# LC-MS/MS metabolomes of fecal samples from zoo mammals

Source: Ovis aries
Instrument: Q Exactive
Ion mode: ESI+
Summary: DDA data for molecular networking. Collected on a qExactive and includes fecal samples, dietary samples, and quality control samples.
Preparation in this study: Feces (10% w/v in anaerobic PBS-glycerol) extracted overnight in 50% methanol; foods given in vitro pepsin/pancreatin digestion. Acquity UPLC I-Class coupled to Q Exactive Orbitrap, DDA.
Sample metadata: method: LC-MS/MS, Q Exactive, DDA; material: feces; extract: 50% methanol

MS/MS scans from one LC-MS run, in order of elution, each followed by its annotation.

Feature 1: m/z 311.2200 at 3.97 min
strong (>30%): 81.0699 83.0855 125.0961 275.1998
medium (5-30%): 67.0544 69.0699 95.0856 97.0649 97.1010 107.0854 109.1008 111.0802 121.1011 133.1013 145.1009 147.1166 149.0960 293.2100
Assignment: The ion is C18H31O4+.
Peaks: m/z 67.0544 C5H7+ | m/z 69.0699 C5H9+ | m/z 81.0699 C6H9+ | m/z 83.0855 C6H11+ | m/z 95.0856 C7H11+ | m/z 97.0649 C6H9O+ | m/z 97.1010 C7H13+ | m/z 107.0854 C8H11+ | m/z 109.1008 C8H13+ | m/z 111.0802 C7H11O+ | m/z 121.1011 C9H13+ | m/z 125.0961 C8H13O+ | m/z 133.1013 C10H13+ | m/z 145.1009 C11H13+ | m/z 147.1166 C11H15+ | m/z 149.0960 C10H13O+ | m/z 275.1998 C18H27O2+ (2 H2O lost) | m/z 293.2100 C18H29O3+ (H2O lost)

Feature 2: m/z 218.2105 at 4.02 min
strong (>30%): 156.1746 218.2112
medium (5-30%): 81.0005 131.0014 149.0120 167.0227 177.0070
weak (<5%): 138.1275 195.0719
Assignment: Ion C12H28NO2+, likely [M+H]+ of C12H27NO2; structure open. Class: Organonitrogen compounds.
Candidates for C12H27NO2 [M+H]+, with the chance of each: 2-[2-(octylamino)ethoxy]ethanol, CCCCCCCCNCCOCCO (29%) | none of these (71%)
Peaks: m/z 138.1275 C9H16N+ (C3H12O2 lost) | m/z 156.1746 C10H22N+ (C2H6O2 lost) | m/z 218.2112 C12H28NO2+ (precursor)

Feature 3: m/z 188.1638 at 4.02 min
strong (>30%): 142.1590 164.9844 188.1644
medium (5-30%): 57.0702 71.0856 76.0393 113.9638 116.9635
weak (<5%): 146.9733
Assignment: Ion C10H22NO2+, likely [M+H]+ of C10H21NO2; structure open.
Candidates for C10H21NO2 [M+H]+, with the chance of each: 2-(octylamino)acetic acid, CCCCCCCCNCC(=O)O (24%) | none of these (76%)
Peaks: m/z 57.0702 C4H9+ | m/z 71.0856 C5H11+ | m/z 76.0393 C2H6NO2+ | m/z 142.1590 C9H20N+ (CH2O2 lost) | m/z 188.1644 C10H22NO2+ (precursor)

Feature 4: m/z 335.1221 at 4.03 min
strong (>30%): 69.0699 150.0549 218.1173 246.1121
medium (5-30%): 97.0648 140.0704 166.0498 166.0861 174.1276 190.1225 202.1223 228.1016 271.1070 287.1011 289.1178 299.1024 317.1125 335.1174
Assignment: The ion is C16H19N2O6+.
Peaks: m/z 69.0699 C5H9+ | m/z 97.0648 C6H9O+ | m/z 140.0704 C7H10NO2+ | m/z 150.0549 C8H8NO2+ | m/z 166.0498 C8H8NO3+ | m/z 166.0861 C9H12NO2+ | m/z 174.1276 C12H16N+ | m/z 190.1225 C12H16NO+ | m/z 202.1223 C13H16NO+ | m/z 218.1173 C13H16NO2+ | m/z 228.1016 C14H14NO2+ | m/z 246.1121 C14H16NO3+ (C2H3NO3 lost) | m/z 271.1070 C15H15N2O3+ (CH2O2 + H2O lost) | m/z 289.1178 C15H17N2O4+ (CH2O2 lost) | m/z 299.1024 C16H15N2O4+ (2 H2O lost) | m/z 317.1125 C16H17N2O5+ (H2O lost)

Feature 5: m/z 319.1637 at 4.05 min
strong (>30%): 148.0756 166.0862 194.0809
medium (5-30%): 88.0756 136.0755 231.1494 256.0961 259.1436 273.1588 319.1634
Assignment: Ion C17H23N2O4+, likely [M+H]+ of C17H22N2O4; structure open.
Peaks: m/z 88.0756 C4H10NO+ | m/z 136.0755 C8H10NO+ | m/z 148.0756 C9H10NO+ | m/z 166.0862 C9H12NO2+ | m/z 194.0809 C10H12NO3+ | m/z 231.1494 C14H19N2O+ (C3H4O3 lost) | m/z 256.0961 C15H14NO3+ (C2H9NO lost) | m/z 259.1436 C15H19N2O2+ (C2H4O2 lost) | m/z 273.1588 C16H21N2O2+ (CH2O2 lost) | m/z 319.1634 C17H23N2O4+ (precursor)

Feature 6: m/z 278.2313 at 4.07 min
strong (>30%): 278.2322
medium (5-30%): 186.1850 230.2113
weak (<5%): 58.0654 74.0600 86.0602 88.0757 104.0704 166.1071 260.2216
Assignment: The ion is C14H32NO4+.
Peaks: m/z 58.0654 C3H8N+ | m/z 74.0600 C3H8NO+ | m/z 86.0602 C4H8NO+ | m/z 88.0757 C4H10NO+ | m/z 104.0704 C4H10NO2+ | m/z 166.1071 C6H16NO4+ | m/z 186.1850 C11H24NO+ (C3H8O3 lost) | m/z 230.2113 C13H28NO2+ (CH4O2 lost) | m/z 260.2216 C14H30NO3+ (H2O lost) | m/z 278.2322 C14H32NO4+ (precursor)

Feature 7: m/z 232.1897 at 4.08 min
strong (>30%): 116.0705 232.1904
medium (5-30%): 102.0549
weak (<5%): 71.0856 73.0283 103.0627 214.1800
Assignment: The ion is C12H26NO3+.
Peaks: m/z 71.0856 C5H11+ | m/z 73.0283 C3H5O2+ | m/z 102.0549 C4H8NO2+ | m/z 116.0705 C5H10NO2+ | m/z 214.1800 C12H24NO2+ (H2O lost) | m/z 232.1904 C12H26NO3+ (precursor)

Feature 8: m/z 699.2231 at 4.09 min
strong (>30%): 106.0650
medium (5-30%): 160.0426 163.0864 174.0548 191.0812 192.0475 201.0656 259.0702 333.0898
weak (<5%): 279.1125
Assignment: The ion is C32H39N6O8S2+. Class: Peptidomimetics.
Peaks: m/z 106.0650 C7H8N+ | m/z 160.0426 C6H10NO2S+ | m/z 163.0864 C9H11N2O+ | m/z 174.0548 C10H8NO2+ | m/z 191.0812 C10H11N2O2+ | m/z 192.0475 C10H10NOS+

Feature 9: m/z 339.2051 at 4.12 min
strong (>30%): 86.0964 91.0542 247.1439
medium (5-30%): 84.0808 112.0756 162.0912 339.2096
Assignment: Level 3: related to the [M]+ ion of Denatonium, CC[N+](CC)(CC(=O)Nc1c(C)cccc1C)Cc1ccccc1, with +O -H2 (+13.9793 Da). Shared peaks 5, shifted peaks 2. That gives C21H27N2O2+. Most simply CH2 oxidized to a carbonyl, position undetermined. The formula is firmer than the structure.
Peaks: m/z 84.0808 C5H10N+ | m/z 86.0964 C5H12N+ | m/z 91.0542 C7H7+ | m/z 112.0756 C6H10NO+ | m/z 162.0912 C10H12NO+ | m/z 247.1439 C14H19N2O2+ (C7H8 lost) | m/z 339.2096 C21H27N2O2+ (precursor)

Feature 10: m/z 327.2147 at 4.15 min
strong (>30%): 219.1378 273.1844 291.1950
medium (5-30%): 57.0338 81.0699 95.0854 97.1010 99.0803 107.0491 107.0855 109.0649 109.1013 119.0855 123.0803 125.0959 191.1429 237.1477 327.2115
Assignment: Ion C18H31O5+, likely [M+H]+ of C18H30O5; structure open.
Peaks: m/z 57.0338 C3H5O+ | m/z 81.0699 C6H9+ | m/z 95.0854 C7H11+ | m/z 97.1010 C7H13+ | m/z 99.0803 C6H11O+ | m/z 107.0491 C7H7O+ | m/z 107.0855 C8H11+ | m/z 109.0649 C7H9O+ | m/z 109.1013 C8H13+ | m/z 119.0855 C9H11+ | m/z 123.0803 C8H11O+ | m/z 125.0959 C8H13O+ | m/z 191.1429 C13H19O+ | m/z 237.1477 C14H21O3+ (C4H10O2 lost) | m/z 273.1844 C18H25O2+ (3 H2O lost) | m/z 291.1950 C18H27O3+ (2 H2O lost)

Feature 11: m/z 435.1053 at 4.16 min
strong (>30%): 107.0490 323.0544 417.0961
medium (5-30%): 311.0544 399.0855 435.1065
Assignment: The ion is C24H19O8+.
Peaks: m/z 107.0490 C7H7O+ | m/z 311.0544 C17H11O6+ | m/z 323.0544 C18H11O6+ | m/z 399.0855 C24H15O6+ (2 H2O lost) | m/z 417.0961 C24H17O7+ (H2O lost) | m/z 435.1065 C24H19O8+ (precursor)

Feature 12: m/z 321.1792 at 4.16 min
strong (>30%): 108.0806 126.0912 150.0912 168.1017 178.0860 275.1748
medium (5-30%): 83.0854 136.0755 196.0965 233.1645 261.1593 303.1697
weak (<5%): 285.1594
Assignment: Ion C17H25N2O4+, likely [M+H]+ of C17H24N2O4; structure open.
Peaks: m/z 83.0854 C6H11+ | m/z 108.0806 C7H10N+ | m/z 126.0912 C7H12NO+ | m/z 136.0755 C8H10NO+ | m/z 150.0912 C9H12NO+ | m/z 168.1017 C9H14NO2+ | m/z 178.0860 C10H12NO2+ | m/z 196.0965 C10H14NO3+ | m/z 233.1645 C14H21N2O+ (C3H4O3 lost) | m/z 261.1593 C15H21N2O2+ (C2H4O2 lost) | m/z 275.1748 C16H23N2O2+ (CH2O2 lost) | m/z 285.1594 C17H21N2O2+ (2 H2O lost) | m/z 303.1697 C17H23N2O3+ (H2O lost)

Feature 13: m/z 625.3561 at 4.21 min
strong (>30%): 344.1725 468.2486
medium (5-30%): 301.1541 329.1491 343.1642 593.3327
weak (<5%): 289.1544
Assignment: Ion C34H49N4O7+, likely [M+H]+ of C34H48N4O7; structure open.
Peaks: m/z 289.1544 C16H21N2O3+ | m/z 301.1541 C17H21N2O3+ | m/z 329.1491 C18H21N2O4+ | m/z 343.1642 C19H23N2O4+ | m/z 344.1725 C19H24N2O4+• | m/z 468.2486 C26H34N3O5+ | m/z 593.3327 C33H45N4O6+ (CH4O lost)

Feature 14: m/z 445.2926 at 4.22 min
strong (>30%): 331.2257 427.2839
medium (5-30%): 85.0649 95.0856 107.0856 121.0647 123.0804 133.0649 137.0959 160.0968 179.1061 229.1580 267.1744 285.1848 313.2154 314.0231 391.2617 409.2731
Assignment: The ion is C27H41O5+.
Peaks: m/z 85.0649 C5H9O+ | m/z 95.0856 C7H11+ | m/z 107.0856 C8H11+ | m/z 121.0647 C8H9O+ | m/z 123.0804 C8H11O+ | m/z 133.0649 C9H9O+ | m/z 137.0959 C9H13O+ | m/z 179.1061 C11H15O2+ | m/z 229.1580 C16H21O+ | m/z 267.1744 C19H23O+ | m/z 285.1848 C19H25O2+ | m/z 313.2154 C21H29O2+ | m/z 331.2257 C21H31O3+ | m/z 391.2617 C27H35O2+ (3 H2O lost) | m/z 409.2731 C27H37O3+ (2 H2O lost) | m/z 427.2839 C27H39O4+ (H2O lost)

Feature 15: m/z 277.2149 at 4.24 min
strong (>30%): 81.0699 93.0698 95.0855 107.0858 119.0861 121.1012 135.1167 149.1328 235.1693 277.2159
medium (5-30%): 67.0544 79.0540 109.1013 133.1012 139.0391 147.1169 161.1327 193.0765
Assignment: The ion is C18H29O2+.
Peaks: m/z 67.0544 C5H7+ | m/z 79.0540 C6H7+ | m/z 81.0699 C6H9+ | m/z 93.0698 C7H9+ | m/z 95.0855 C7H11+ | m/z 107.0858 C8H11+ | m/z 109.1013 C8H13+ | m/z 119.0861 C9H11+ | m/z 121.1012 C9H13+ | m/z 133.1012 C10H13+ | m/z 135.1167 C10H15+ | m/z 147.1169 C11H15+ | m/z 149.1328 C11H17+ | m/z 161.1327 C12H17+ | m/z 235.1693 C15H23O2+ (C3H6 lost) | m/z 277.2159 C18H29O2+ (precursor)

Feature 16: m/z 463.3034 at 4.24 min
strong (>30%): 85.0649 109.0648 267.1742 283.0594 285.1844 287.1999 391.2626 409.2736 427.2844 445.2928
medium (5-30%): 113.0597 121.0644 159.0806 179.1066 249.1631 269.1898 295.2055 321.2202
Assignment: The ion is C27H43O6+. Class: Steroids and steroid derivatives.
Peaks: m/z 85.0649 C5H9O+ | m/z 109.0648 C7H9O+ | m/z 113.0597 C6H9O2+ | m/z 121.0644 C8H9O+ | m/z 159.0806 C11H11O+ | m/z 179.1066 C11H15O2+ | m/z 249.1631 C19H21+ | m/z 269.1898 C19H25O+ | m/z 285.1844 C19H25O2+ | m/z 287.1999 C19H27O2+ | m/z 391.2626 C27H35O2+ (H8O4 lost) | m/z 409.2736 C27H37O3+ (3 H2O lost) | m/z 427.2844 C27H39O4+ (2 H2O lost) | m/z 445.2928 C27H41O5+ (H2O lost)

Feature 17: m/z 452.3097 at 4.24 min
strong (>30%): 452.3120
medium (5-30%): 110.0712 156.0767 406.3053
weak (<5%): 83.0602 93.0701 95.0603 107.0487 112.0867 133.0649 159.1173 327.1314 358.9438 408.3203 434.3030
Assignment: Ion C24H42N3O5+, likely [M+H]+ of C24H41N3O5; structure open.
Candidates for C24H41N3O5 [M+H]+, with the chance of each: O=C(O)CCCCCCCCCCCCCCCCC(=O)NC(Cc1cnc[nH]1)C(=O)O (in silico) (12%) | O=C(CCCCCCCC1OC1CCCCCCCCO)NC(Cc1cnc[nH]1)C(=O)O (in silico) (4%) | none of these (84%)
Peaks: m/z 83.0602 C4H7N2+ | m/z 93.0701 C7H9+ | m/z 95.0603 C5H7N2+ | m/z 107.0487 C7H7O+ | m/z 110.0712 C5H8N3+ | m/z 112.0867 C5H10N3+ | m/z 133.0649 C9H9O+ | m/z 156.0767 C6H10N3O2+ | m/z 159.1173 C12H15+ | m/z 406.3053 C23H40N3O3+ (CH2O2 lost) | m/z 408.3203 C23H42N3O3+ (CO2 lost) | m/z 452.3120 C24H42N3O5+ (precursor)

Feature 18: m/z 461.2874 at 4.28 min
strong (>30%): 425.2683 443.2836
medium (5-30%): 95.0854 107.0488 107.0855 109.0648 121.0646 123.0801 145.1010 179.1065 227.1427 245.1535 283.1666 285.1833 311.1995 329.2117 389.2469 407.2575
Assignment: The ion is C27H41O6+.
Peaks: m/z 95.0854 C7H11+ | m/z 107.0488 C7H7O+ | m/z 107.0855 C8H11+ | m/z 109.0648 C7H9O+ | m/z 121.0646 C8H9O+ | m/z 123.0801 C8H11O+ | m/z 145.1010 C11H13+ | m/z 179.1065 C11H15O2+ | m/z 227.1427 C16H19O+ | m/z 245.1535 C16H21O2+ | m/z 311.1995 C21H27O2+ | m/z 329.2117 C21H29O3+ | m/z 389.2469 C27H33O2+ (H8O4 lost) | m/z 407.2575 C27H35O3+ (3 H2O lost) | m/z 425.2683 C27H37O4+ (2 H2O lost)

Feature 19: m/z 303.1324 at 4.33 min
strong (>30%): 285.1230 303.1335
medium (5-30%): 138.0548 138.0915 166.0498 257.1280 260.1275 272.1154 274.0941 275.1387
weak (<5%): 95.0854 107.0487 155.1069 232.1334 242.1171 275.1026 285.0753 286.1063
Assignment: Ion C16H19N2O4+, likely [M+H]+ of C16H18N2O4; structure open.
Peaks: m/z 95.0854 C7H11+ | m/z 107.0487 C7H7O+ | m/z 138.0548 C7H8NO2+ | m/z 138.0915 C8H12NO+ | m/z 155.1069 C9H15O2+ | m/z 166.0498 C8H8NO3+ | m/z 232.1334 C14H18NO2+ (C2HNO2 lost) | m/z 242.1171 C15H16NO2+ (CH3NO2 lost) | m/z 257.1280 C15H17N2O2+ (CH2O2 lost) | m/z 260.1275 C15H18NO3+ (HNCO lost) | m/z 272.1154 C15H16N2O3+• | m/z 274.0941 C14H14N2O4+• | m/z 275.1026 C14H15N2O4+ (C2H4 lost) | m/z 275.1387 C15H19N2O3+ (CO lost) | m/z 285.1230 C16H17N2O3+ (H2O lost) | m/z 286.1063 C16H16NO4+ (NH3 lost) | m/z 303.1335 C16H19N2O4+ (precursor)

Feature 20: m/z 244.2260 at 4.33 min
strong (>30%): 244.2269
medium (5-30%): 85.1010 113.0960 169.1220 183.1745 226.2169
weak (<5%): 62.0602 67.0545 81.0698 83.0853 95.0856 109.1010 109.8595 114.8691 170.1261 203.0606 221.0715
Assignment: Ion C14H30NO2+, likely [M+H]+ of C14H29NO2; structure open.
Candidates for C14H29NO2 [M+H]+, with the chance of each: CCCCCCC(=O)CCCCCNCCO (in silico) (12%) | none of these (88%)
Peaks: m/z 62.0602 C2H8NO+ | m/z 67.0545 C5H7+ | m/z 81.0698 C6H9+ | m/z 83.0853 C6H11+ | m/z 85.1010 C6H13+ | m/z 95.0856 C7H11+ | m/z 109.1010 C8H13+ | m/z 113.0960 C7H13O+ | m/z 183.1745 C12H23O+ (C2H7NO lost) | m/z 226.2169 C14H28NO+ (H2O lost) | m/z 244.2269 C14H30NO2+ (precursor)

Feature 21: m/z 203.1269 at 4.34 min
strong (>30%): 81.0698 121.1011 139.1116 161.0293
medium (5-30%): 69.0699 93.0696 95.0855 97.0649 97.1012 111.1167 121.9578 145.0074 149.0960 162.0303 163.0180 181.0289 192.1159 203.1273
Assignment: Ion C10H19O4+, likely [M+H]+ of C10H18O4; structure open.
Candidates for C10H18O4 [M+H]+, with the chance of each: Sebacic acid, O=C(O)CCCCCCCCC(=O)O (49%) | none of these (51%)
Peaks: m/z 69.0699 C5H9+ | m/z 81.0698 C6H9+ | m/z 93.0696 C7H9+ | m/z 95.0855 C7H11+ | m/z 97.0649 C6H9O+ | m/z 97.1012 C7H13+ | m/z 111.1167 C8H15+ (C2H4O4 lost) | m/z 121.1011 C9H13+ (CH6O4 lost) | m/z 139.1116 C9H15O+ (CH2O2 + H2O lost) | m/z 149.0960 C10H13O+ (3 H2O lost) | m/z 203.1273 C10H19O4+ (precursor)

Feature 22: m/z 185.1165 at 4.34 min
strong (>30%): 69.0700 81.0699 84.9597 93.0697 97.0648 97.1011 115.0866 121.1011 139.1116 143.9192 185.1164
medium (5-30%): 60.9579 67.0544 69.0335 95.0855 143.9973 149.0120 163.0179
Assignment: The ion is C10H17O3+.
Candidates for C10H18O4 [M+H-H2O]+, with the chance of each: Sebacic acid, O=C(O)CCCCCCCCC(=O)O (36%) | none of these (64%)
Peaks: m/z 67.0544 C5H7+ | m/z 69.0335 C4H5O+ | m/z 69.0700 C5H9+ | m/z 81.0699 C6H9+ | m/z 93.0697 C7H9+ (C3H8O3 lost) | m/z 95.0855 C7H11+ (C3H6O3 lost) | m/z 97.0648 C6H9O+ (C4H8O2 lost) | m/z 97.1011 C7H13+ (C3H4O3 lost) | m/z 121.1011 C9H13+ (CH2O2 + H2O lost) | m/z 139.1116 C9H15O+ (CH2O2 lost) | m/z 185.1164 C10H17O3+ (precursor)

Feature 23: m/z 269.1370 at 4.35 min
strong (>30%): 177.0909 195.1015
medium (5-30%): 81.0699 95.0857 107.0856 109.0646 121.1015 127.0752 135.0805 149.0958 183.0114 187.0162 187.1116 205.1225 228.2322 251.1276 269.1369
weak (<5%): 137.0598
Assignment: The ion is C14H21O5+.
Peaks: m/z 81.0699 C6H9+ | m/z 95.0857 C7H11+ | m/z 107.0856 C8H11+ | m/z 109.0646 C7H9O+ | m/z 121.1015 C9H13+ | m/z 127.0752 C7H11O2+ | m/z 135.0805 C9H11O+ | m/z 137.0598 C8H9O2+ | m/z 149.0958 C10H13O+ | m/z 177.0909 C11H13O2+ (C3H8O3 lost) | m/z 187.1116 C13H15O+ (CH6O4 lost) | m/z 195.1015 C11H15O3+ (C3H6O2 lost) | m/z 205.1225 C13H17O2+ (CH2O2 + H2O lost) | m/z 251.1276 C14H19O4+ (H2O lost) | m/z 269.1369 C14H21O5+ (precursor)

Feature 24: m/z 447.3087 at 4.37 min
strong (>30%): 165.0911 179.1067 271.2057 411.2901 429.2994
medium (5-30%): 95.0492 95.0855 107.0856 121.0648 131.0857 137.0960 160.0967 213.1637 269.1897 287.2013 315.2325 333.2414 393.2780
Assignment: The ion is C27H43O5+.
Peaks: m/z 95.0492 C6H7O+ | m/z 95.0855 C7H11+ | m/z 107.0856 C8H11+ | m/z 121.0648 C8H9O+ | m/z 131.0857 C10H11+ | m/z 137.0960 C9H13O+ | m/z 165.0911 C10H13O2+ | m/z 179.1067 C11H15O2+ | m/z 213.1637 C16H21+ | m/z 269.1897 C19H25O+ | m/z 271.2057 C19H27O+ | m/z 287.2013 C19H27O2+ | m/z 315.2325 C21H31O2+ | m/z 333.2414 C21H33O3+ | m/z 393.2780 C27H37O2+ (3 H2O lost) | m/z 411.2901 C27H39O3+ (2 H2O lost) | m/z 429.2994 C27H41O4+ (H2O lost)

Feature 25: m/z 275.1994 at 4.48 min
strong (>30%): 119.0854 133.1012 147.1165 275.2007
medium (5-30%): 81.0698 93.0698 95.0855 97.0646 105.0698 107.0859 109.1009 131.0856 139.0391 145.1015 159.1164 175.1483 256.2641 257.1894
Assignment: The ion is C18H27O2+.
Peaks: m/z 81.0698 C6H9+ | m/z 93.0698 C7H9+ | m/z 95.0855 C7H11+ | m/z 97.0646 C6H9O+ | m/z 105.0698 C8H9+ | m/z 107.0859 C8H11+ | m/z 109.1009 C8H13+ | m/z 119.0854 C9H11+ | m/z 131.0856 C10H11+ | m/z 133.1012 C10H13+ | m/z 145.1015 C11H13+ | m/z 147.1165 C11H15+ | m/z 159.1164 C12H15+ | m/z 175.1483 C13H19+ | m/z 257.1894 C18H25O+ (H2O lost) | m/z 275.2007 C18H27O2+ (precursor)

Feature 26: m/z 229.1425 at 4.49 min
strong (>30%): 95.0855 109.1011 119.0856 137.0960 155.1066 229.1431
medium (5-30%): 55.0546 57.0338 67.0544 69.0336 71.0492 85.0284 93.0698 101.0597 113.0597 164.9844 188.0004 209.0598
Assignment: Ion C12H21O4+, likely [M+H]+ of C12H20O4; structure open.
Peaks: m/z 55.0546 C4H7+ | m/z 57.0338 C3H5O+ | m/z 67.0544 C5H7+ | m/z 69.0336 C4H5O+ | m/z 71.0492 C4H7O+ | m/z 85.0284 C4H5O2+ | m/z 93.0698 C7H9+ | m/z 95.0855 C7H11+ | m/z 101.0597 C5H9O2+ | m/z 109.1011 C8H13+ | m/z 113.0597 C6H9O2+ | m/z 119.0856 C9H11+ | m/z 137.0960 C9H13O+ (C3H8O3 lost) | m/z 155.1066 C9H15O2+ (C3H6O2 lost) | m/z 229.1431 C12H21O4+ (precursor)

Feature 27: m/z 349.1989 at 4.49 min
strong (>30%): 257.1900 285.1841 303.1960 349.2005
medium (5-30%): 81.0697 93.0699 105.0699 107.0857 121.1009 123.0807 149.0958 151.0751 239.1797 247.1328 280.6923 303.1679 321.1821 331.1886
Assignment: Ion C20H29O5+, likely [M+H]+ of C20H28O5; structure open.
Candidates for C20H28O5 [M+H]+, with the chance of each: Gibberellin A53, C=C1CC23CC1(O)CCC2C1(C)CCCC(C)(C(=O)O)C1C3C(=O)O (14%) | C=C1C(=O)OC23CCC4C(C)(C(=O)O)CCCC4(C)C2CCC1(O)C3 (9%) | none of these (77%)
Peaks: m/z 81.0697 C6H9+ | m/z 93.0699 C7H9+ | m/z 105.0699 C8H9+ | m/z 107.0857 C8H11+ | m/z 121.1009 C9H13+ | m/z 123.0807 C8H11O+ | m/z 149.0958 C10H13O+ | m/z 151.0751 C9H11O2+ | m/z 239.1797 C18H23+ | m/z 247.1328 C15H19O3+ | m/z 257.1900 C18H25O+ (C2H4O4 lost) | m/z 285.1841 C19H25O2+ (CH2O2 + H2O lost) | m/z 303.1960 C19H27O3+ (CH2O2 lost) | m/z 349.2005 C20H29O5+ (precursor)

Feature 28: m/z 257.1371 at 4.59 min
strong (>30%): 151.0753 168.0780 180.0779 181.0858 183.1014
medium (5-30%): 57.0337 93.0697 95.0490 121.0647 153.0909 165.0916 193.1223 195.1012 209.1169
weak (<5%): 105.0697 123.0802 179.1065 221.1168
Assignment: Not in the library, but it fragments like Guaifenesin (COc1ccccc1OCC(O)CO) offset by +58.0419 = +C3H6O. (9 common, 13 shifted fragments) That gives C13H20O5 ([M+H]+). The link is tentative.
Peaks: m/z 57.0337 C3H5O+ | m/z 93.0697 C7H9+ | m/z 95.0490 C6H7O+ | m/z 105.0697 C8H9+ | m/z 121.0647 C8H9O+ | m/z 123.0802 C8H11O+ | m/z 151.0753 C9H11O2+ | m/z 153.0909 C9H13O2+ | m/z 165.0916 C10H13O2+ (C3H8O3 lost) | m/z 168.0780 C9H12O3+• | m/z 179.1065 C11H15O2+ (C2H6O3 lost) | m/z 180.0779 C10H12O3+• | m/z 181.0858 C10H13O3+ (C3H8O2 lost) | m/z 183.1014 C10H15O3+ (C3H6O2 lost) | m/z 193.1223 C12H17O2+ (CH2O2 + H2O lost) | m/z 195.1012 C11H15O3+ (C2H6O2 lost) | m/z 209.1169 C12H17O3+ (CH4O2 lost) | m/z 221.1168 C13H17O3+ (2 H2O lost)

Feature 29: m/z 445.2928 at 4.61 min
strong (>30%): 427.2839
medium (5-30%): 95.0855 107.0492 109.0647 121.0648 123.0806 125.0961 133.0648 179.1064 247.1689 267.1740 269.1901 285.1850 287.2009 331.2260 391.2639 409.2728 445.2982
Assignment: The ion is C27H41O5+.
Peaks: m/z 95.0855 C7H11+ | m/z 107.0492 C7H7O+ | m/z 109.0647 C7H9O+ | m/z 121.0648 C8H9O+ | m/z 123.0806 C8H11O+ | m/z 125.0961 C8H13O+ | m/z 133.0648 C9H9O+ | m/z 179.1064 C11H15O2+ | m/z 247.1689 C16H23O2+ | m/z 267.1740 C19H23O+ | m/z 269.1901 C19H25O+ | m/z 285.1850 C19H25O2+ | m/z 287.2009 C19H27O2+ | m/z 331.2260 C21H31O3+ | m/z 391.2639 C27H35O2+ (3 H2O lost) | m/z 409.2728 C27H37O3+ (2 H2O lost) | m/z 427.2839 C27H39O4+ (H2O lost) | m/z 445.2982 C27H41O5+ (precursor)
